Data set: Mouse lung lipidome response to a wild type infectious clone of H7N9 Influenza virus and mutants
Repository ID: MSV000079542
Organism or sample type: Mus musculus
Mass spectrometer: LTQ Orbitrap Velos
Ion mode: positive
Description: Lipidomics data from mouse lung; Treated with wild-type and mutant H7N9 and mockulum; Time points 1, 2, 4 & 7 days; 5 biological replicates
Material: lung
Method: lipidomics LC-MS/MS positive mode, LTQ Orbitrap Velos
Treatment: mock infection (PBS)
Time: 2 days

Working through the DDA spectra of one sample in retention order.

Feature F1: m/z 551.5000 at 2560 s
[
95.085,204 C7H11+
97.101,73 C7H13+
109.101,169 C8H13+
111.116,25 C8H15+
123.116,101 C9H15+
125.132,21 C9H17+
137.132,55 C10H17+
139.147,7
151.147,19 C11H19+
165.163,17 C12H21+
179.179,6
221.225,27 C16H29+
239.236,198 C16H31O+
551.500,999 precursor
]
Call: Composition C35H67O4+; not identified further.

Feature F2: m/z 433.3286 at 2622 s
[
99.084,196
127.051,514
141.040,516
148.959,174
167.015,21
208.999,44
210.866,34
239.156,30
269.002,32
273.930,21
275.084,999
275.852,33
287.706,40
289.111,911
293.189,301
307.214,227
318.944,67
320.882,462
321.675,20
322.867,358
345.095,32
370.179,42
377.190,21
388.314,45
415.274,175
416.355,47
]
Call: No confident match or formula.

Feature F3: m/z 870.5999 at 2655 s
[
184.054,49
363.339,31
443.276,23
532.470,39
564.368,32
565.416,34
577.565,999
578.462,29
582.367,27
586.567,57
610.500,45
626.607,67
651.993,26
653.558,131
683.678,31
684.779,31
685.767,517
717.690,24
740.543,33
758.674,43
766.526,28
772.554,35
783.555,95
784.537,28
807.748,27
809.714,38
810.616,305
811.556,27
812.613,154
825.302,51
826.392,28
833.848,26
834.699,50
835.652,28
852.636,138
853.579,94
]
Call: Not annotated.

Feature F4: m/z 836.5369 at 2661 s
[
91.054,85 C7H7+
93.069,60 C7H9+
95.085,157 C7H11+
97.100,48 C7H13+
105.069,69 C8H9+
107.085,60 C8H11+
109.101,114 C8H13+
117.069,66 C9H9+
119.085,78 C9H11+
120.965,75
121.100,83 C9H13+
123.116,70 C9H15+
129.069,40
131.085,102 C10H11+
133.101,72 C10H13+
135.116,43 C10H15+
145.100,79 C11H13+
147.116,35
155.010,33
159.116,61 C12H15+
184.072,503
185.076,31
185.132,34
201.163,39
207.997,320
267.266,56 C18H35O+
341.303,213 C21H41O3+
354.299,34
385.269,56 C18H42O6P+
398.268,58 C25H36NO3+
629.546,41 C41H73O4+
651.530,999
652.600,48 C44H78NO2+
653.599,46
694.476,43 C39H69NO7P+
748.493,50
]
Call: phosphatidylserine; PS 40:6; C46H78NO10P; [M+H]+. Sum composition; the individual chains are not resolved.

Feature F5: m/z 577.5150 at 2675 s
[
93.070,60 C7H9+
95.085,532 C7H11+
97.101,220 C7H13+
99.080,11
107.085,70 C8H11+
109.101,380 C8H13+
111.080,17
111.116,123 C8H15+
113.096,12
121.101,211 C9H13+
123.116,184 C9H15+
125.132,27 C9H17+
135.116,193 C10H15+
137.132,91 C10H17+
139.111,14
149.132,97 C11H17+
151.147,52 C11H19+
153.126,38 C10H17O+
163.147,30 C12H19+
165.163,60 C12H21+
167.142,17
177.163,14
179.178,12
221.224,27 C16H29+
239.236,132 C16H31O+
247.240,90 C18H31+
265.251,205 C18H33O+
577.515,999 precursor
]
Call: Composition C37H69O4+; not identified further. Likely class: Glycerolipids.

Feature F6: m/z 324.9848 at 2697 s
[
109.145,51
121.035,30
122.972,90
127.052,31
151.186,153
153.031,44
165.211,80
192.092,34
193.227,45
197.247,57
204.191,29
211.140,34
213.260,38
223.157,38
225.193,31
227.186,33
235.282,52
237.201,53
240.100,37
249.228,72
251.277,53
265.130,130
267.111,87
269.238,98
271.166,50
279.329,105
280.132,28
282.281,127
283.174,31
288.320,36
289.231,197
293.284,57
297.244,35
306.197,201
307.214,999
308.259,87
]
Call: No annotation.

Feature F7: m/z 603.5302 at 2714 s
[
91.054,46 C7H7+
93.069,286 C7H9+
95.085,999 C7H11+
97.064,33
97.101,449 C7H13+
99.080,22
105.069,21
107.085,248 C8H11+
109.101,678 C8H13+
111.080,45 C7H11O+
111.116,179 C8H15+
113.096,22
119.085,20
121.101,630 C9H13+
123.116,246 C9H15+
125.096,21
125.132,23
133.100,46 C10H13+
135.116,557 C10H15+
137.132,92 C10H17+
139.111,23
147.116,22
149.132,248 C11H17+
151.147,80 C11H19+
153.126,64 C10H17O+
163.147,91 C12H19+
165.163,61 C12H21+
167.142,25
177.162,29
179.179,23
205.195,20
247.241,85 C18H31+
265.251,157 C18H33O+
603.531,123 precursor
]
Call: Likely formula C39H72O5 ([M+H-H2O]+, ion C39H71O4+).

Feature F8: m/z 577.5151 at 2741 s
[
93.069,68 C7H9+
95.085,529 C7H11+
97.064,15
97.101,214 C7H13+
99.080,14
107.085,63 C8H11+
109.101,390 C8H13+
111.116,121 C8H15+
121.101,206 C9H13+
123.116,189 C9H15+
125.132,25 C9H17+
127.112,13
135.116,210 C10H15+
137.132,82 C10H17+
139.111,18
149.132,103 C11H17+
151.147,46 C11H19+
153.127,27 C10H17O+
163.148,34 C12H19+
165.163,54 C12H21+
179.178,13
221.225,32 C16H29+
237.219,13
239.236,140 C16H31O+
247.240,99 C18H31+
265.251,202 C18H33O+
577.515,999 precursor
]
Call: Composition C37H69O4+; not identified further.

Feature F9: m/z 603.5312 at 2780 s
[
91.054,32 C7H7+
93.069,107 C7H9+
95.085,537 C7H11+
97.064,18
97.101,226 C7H13+
99.080,22 C6H11O+
105.069,28 C8H9+
107.085,97 C8H11+
109.101,392 C8H13+
111.080,30 C7H11O+
111.116,124 C8H15+
113.096,15
119.085,38 C9H11+
121.101,242 C9H13+
123.116,220 C9H15+
125.132,19
127.111,19
133.100,59 C10H13+
135.116,231 C10H15+
137.132,102 C10H17+
139.111,23 C9H15O+
147.116,46 C11H15+
149.132,126 C11H17+
151.147,64 C11H19+
153.127,39 C10H17O+
161.131,44 C12H17+
163.147,74 C12H19+
165.163,41 C12H21+
175.147,46 C13H19+
177.163,22 C13H21+
245.225,35 C18H29+
247.241,74 C18H31+
263.236,90 C18H31O+
265.251,179 C18H33O+
267.267,57 C18H35O+
603.531,999 precursor
]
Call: Likely formula C39H72O5 ([M+H-H2O]+, ion C39H71O4+).

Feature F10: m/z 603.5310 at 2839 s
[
91.054,38 C7H7+
93.069,96 C7H9+
95.085,610 C7H11+
97.064,20
97.101,185 C7H13+
99.080,22
105.069,32 C8H9+
107.085,101 C8H11+
109.101,388 C8H13+
111.080,25 C7H11O+
111.116,102 C8H15+
119.085,45 C9H11+
121.100,145 C9H13+
123.116,270 C9H15+
125.095,14
133.100,85 C10H13+
135.116,126 C10H15+
137.132,120 C10H17+
147.116,72 C11H15+
149.132,69 C11H17+
151.147,59 C11H19+
153.127,26 C10H17O+
161.131,75 C12H17+
163.147,58 C12H19+
165.163,28 C12H21+
175.147,71 C13H19+
177.162,23
189.162,26 C14H21+
245.225,36 C18H29+
247.239,16
249.256,18
263.235,152 C18H31O+
265.251,40 C18H33O+
267.267,73 C18H35O+
319.260,17
603.531,999 precursor
]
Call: Likely formula C39H72O5 ([M+H-H2O]+, ion C39H71O4+). Likely class: Glycerolipids.

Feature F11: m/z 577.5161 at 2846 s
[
93.069,206 C7H9+
95.085,999 C7H11+
97.064,34
97.101,408 C7H13+
99.081,32
107.085,165 C8H11+
109.101,638 C8H13+
111.080,22
111.116,148 C8H15+
121.100,411 C9H13+
123.040,27
123.116,245 C9H15+
125.132,23
135.116,358 C10H15+
137.132,102 C10H17+
149.132,127 C11H17+
151.147,64 C11H19+
153.126,26
163.147,35
165.163,29
181.083,39
184.072,20
195.097,38
219.208,23
239.235,35
247.240,54 C18H31+
265.253,66
577.518,96 precursor
]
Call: Composition C37H69O4+; not identified further.

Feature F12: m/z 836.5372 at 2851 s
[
91.054,48 C7H7+
93.070,36
95.085,64 C7H11+
97.101,26
105.070,39
107.085,29
109.101,50 C8H13+
117.069,37
119.085,35
120.965,96
123.116,26
124.999,29
131.085,47 C10H11+
133.101,32
145.100,31
146.981,36
173.131,22
184.072,999 C5H15NO4P+
185.076,57
186.077,29
207.997,339
222.013,26
267.267,23
341.303,127 C21H41O3+
385.269,34
542.482,27
629.546,47 C41H73O4+
650.513,36
651.530,480
652.596,97
653.601,60
666.481,31
695.492,25
748.487,41 C42H71NO8P+ (C4H8O2 lost)
749.493,27
776.590,33
]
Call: Lipid PS 40:6 (C46H78NO10P, [M+H]+); chains and positions are not fixed.

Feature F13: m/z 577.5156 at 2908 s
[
93.069,61 C7H9+
95.085,496 C7H11+
97.064,14
97.101,222 C7H13+
99.080,11
107.085,51 C8H11+
109.101,389 C8H13+
111.116,117 C8H15+
121.101,215 C9H13+
123.116,182 C9H15+
125.132,38 C9H17+
127.111,15
135.116,194 C10H15+
137.132,87 C10H17+
139.110,11
149.132,101 C11H17+
151.147,55 C11H19+
153.127,16
163.147,33 C12H19+
165.163,48 C12H21+
167.141,12
177.162,15
219.209,12
221.225,25 C16H29+
239.235,133 C16H31O+
247.240,77 C18H31+
265.251,203 C18H33O+
577.515,999 precursor
]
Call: Composition C37H69O4+; not identified further. Likely class: Glycerolipids.

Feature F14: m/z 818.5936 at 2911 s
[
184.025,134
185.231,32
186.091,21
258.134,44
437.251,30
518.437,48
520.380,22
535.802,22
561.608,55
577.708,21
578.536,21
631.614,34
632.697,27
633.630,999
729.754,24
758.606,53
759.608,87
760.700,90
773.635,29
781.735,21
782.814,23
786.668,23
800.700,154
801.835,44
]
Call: No annotation.

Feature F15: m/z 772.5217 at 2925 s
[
91.054,132 C7H7+
93.069,130 C7H9+
95.085,104 C7H11+
105.069,119 C8H9+
107.085,106 C8H11+
109.101,55 C8H13+
117.069,82 C9H9+
119.085,137 C9H11+
121.100,77 C9H13+
123.116,23
124.999,23
129.069,30
131.085,119 C10H11+
133.100,79 C10H13+
135.080,22
135.116,49 C10H15+
143.085,49 C11H11+
145.100,94 C11H13+
147.116,60 C11H15+
157.100,22
159.116,51 C12H15+
161.132,44 C12H17+
171.116,30
173.131,38
184.072,953 C5H15NO4P+
185.076,53
195.001,27
290.282,197 C20H36N+
308.293,23
385.271,999 C25H37O3+
388.258,281 C20H39NO4P+
]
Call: Composition C45H75NO7P+; not identified further.

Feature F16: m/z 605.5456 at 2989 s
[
93.069,52 C7H9+
95.085,464 C7H11+
97.101,246 C7H13+
99.080,14
107.085,50 C8H11+
109.101,317 C8H13+
111.080,13
111.116,131 C8H15+
113.095,15
121.101,196 C9H13+
123.116,171 C9H15+
125.132,25 C9H17+
135.116,178 C10H15+
137.132,91 C10H17+
139.111,11
149.132,85 C11H17+
151.147,52 C11H19+
153.127,26 C10H17O+
163.147,31 C12H19+
165.163,39 C12H21+
167.142,13
177.163,13
179.179,22 C13H23+
184.071,11
247.241,77 C18H31+
249.256,30 C18H33+
265.251,208 C18H33O+
267.267,75 C18H35O+
549.306,10
605.547,999 precursor
]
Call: Likely formula C39H74O5 ([M+H-H2O]+, ion C39H73O4+). Likely class: Glycerolipids.

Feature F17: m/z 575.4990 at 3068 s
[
91.054,100 C7H7+
93.070,209 C7H9+
95.085,999 C7H11+
97.064,32
97.101,206 C7H13+
99.080,24
105.069,79 C8H9+
107.085,183 C8H11+
109.101,596 C8H13+
111.080,31
111.116,49 C8H15+
119.085,98 C9H11+
121.101,226 C9H13+
123.116,344 C9H15+
125.095,27
133.100,141 C10H13+
135.116,142 C10H15+
137.132,141 C10H17+
147.116,89 C11H15+
149.132,85 C11H17+
151.147,66 C11H19+
153.127,29
161.131,94 C12H17+
163.147,60 C12H19+
165.163,21
175.147,77 C13H19+
177.163,22
189.162,20
239.235,38
263.235,79 C18H31O+
575.500,142 precursor
]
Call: Composition C37H67O4+; not identified further.

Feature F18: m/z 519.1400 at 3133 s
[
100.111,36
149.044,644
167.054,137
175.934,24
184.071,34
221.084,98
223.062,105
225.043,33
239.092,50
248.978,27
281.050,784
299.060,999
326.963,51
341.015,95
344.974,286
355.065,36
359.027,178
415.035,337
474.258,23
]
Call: Unknown.
